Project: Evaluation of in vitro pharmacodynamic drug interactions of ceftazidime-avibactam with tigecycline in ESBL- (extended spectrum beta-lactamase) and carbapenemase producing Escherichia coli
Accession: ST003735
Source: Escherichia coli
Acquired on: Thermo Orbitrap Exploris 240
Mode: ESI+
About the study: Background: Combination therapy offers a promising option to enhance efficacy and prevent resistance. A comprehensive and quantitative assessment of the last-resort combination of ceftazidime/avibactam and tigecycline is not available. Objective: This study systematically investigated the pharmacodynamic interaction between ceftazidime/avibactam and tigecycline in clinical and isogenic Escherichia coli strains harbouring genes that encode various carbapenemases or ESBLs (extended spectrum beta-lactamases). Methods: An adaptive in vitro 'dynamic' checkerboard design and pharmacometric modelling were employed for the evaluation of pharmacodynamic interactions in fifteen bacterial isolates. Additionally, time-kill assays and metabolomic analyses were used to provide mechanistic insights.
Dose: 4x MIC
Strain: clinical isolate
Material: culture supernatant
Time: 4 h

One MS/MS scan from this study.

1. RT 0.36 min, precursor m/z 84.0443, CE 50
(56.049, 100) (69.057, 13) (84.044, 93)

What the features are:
1 (84.0443): Composition C4H6NO+; not identified further.
Annotated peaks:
- m/z 84.044 C4H6NO+ precursor
- m/z 56.049 C3H6N+
